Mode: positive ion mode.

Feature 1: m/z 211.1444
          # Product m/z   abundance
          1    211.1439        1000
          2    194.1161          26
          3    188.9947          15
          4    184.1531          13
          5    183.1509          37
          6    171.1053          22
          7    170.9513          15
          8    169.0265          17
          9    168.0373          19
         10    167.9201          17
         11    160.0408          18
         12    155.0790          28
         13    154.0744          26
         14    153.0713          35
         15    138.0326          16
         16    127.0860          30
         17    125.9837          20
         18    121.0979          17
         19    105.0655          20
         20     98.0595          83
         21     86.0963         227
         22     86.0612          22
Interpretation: Ion formula C11H19N2O2+; adduct and structure open. Likely class: Carboxylic acids and derivatives. tR 12.8 min.
Structure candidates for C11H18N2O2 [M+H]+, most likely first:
CCCCC1NC(=O)C2CCCN2C1=O, p=0.09
Cyclo(proline-leucine), CC(C)CC1NC(=O)C2CCCN2C1=O, p=0.07
none of these, p=0.84
Peak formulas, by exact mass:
211.1439 C11H19N2O2+ (precursor)
194.1161 C11H16NO2+
154.0744 C7H10N2O2+•
127.0860 C6H11N2O+
121.0979 C4H13N2O2+
105.0655 C3H9N2O2+
98.0595 C5H8NO+
86.0963 C5H12N+

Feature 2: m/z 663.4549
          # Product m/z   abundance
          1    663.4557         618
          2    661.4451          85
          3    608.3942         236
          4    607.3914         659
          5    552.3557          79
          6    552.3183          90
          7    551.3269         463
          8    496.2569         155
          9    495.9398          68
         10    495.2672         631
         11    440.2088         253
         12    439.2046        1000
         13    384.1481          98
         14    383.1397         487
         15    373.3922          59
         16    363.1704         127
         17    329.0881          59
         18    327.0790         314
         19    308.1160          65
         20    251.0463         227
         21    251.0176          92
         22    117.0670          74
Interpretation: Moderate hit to Tris(2,4-di-tert-butylphenyl)phosphate, CC(C)(C)c1ccc(OP(=O)(Oc2ccc(C(C)(C)C)cc2C(C)(C)C)Oc2ccc(C(C)(C)C)cc2C(C)(C)C)c(C(C)(C)C)c1; C42H63O4P as [M+H]+. The formula is firmer than the structure. (Organic phosphoric acids and derivatives). tR 9.6 min.
Peak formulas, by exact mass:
663.4557 C42H64O4P+ (precursor)
607.3914 C38H56O4P+
551.3269 C34H48O4P+
495.2672 C30H40O4P+
439.2046 C26H32O4P+
383.1397 C22H24O4P+

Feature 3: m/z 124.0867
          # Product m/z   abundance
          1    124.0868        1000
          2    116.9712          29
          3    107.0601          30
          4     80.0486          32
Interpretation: Ion C6H10N3+, likely [M+H]+ of C6H9N3; structure open. tR 9.5 min.
Structure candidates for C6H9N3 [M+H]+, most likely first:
benzene-1,2,4-triamine, Nc1ccc(N)c(N)c1, p=0.26
benzene-1,2,3-triamine, Nc1cccc(N)c1N, p=0.09
pyridin-3-ylmethanediamine, NC(N)c1cccnc1, p=0.07
pyridin-2-ylmethanediamine, NC(N)c1ccccn1, p=0.04
none of these, p=0.54
Peak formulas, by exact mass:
124.0868 C6H10N3+ (precursor)
107.0601 C6H7N2+
80.0486 C5H6N+

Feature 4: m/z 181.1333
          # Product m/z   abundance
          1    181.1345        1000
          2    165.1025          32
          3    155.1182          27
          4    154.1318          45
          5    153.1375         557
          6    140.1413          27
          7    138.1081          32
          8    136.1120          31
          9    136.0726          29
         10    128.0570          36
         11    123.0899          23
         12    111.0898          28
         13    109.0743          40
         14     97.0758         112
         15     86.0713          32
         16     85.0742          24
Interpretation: Ion formula C10H17N2O+; adduct and structure open. tR 9.2 min.
Structure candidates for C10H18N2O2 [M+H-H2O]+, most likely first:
2-(3-cyanopropylamino)-4-methylpentanoic acid, CC(C)CC(NCCCC#N)C(=O)O, p=0.28
none of these, p=0.72
Peak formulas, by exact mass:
181.1345 C10H17N2O+ (precursor)
165.1025 C9H13N2O+
155.1182 C8H15N2O+
153.1375 C9H17N2+
136.1120 C9H14N+
97.0758 C5H9N2+

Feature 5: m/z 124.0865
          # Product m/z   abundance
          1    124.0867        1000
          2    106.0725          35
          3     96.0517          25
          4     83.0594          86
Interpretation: Ion formula C6H10N3+; adduct and structure open. tR 8.8 min.
Peak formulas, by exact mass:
124.0867 C6H10N3+ (precursor)
83.0594 C4H7N2+

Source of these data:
Species named by the depositors: Homo sapiens
Acquired on: maXis
Study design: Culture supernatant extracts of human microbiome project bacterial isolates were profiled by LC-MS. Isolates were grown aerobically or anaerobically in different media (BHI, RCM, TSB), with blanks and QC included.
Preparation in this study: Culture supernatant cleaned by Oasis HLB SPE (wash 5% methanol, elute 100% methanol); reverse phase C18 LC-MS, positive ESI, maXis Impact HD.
Sample: medium: reinforced clostridial medium; method: C18 reverse phase, positive ESI, maXis Impact HD; strain: Parabacteroides goldsteinii CC87F; material: culture supernatant; setting: anaerobic; extract: SPE, 100% methanol elution
Data set: HMP cultures full set
Accession: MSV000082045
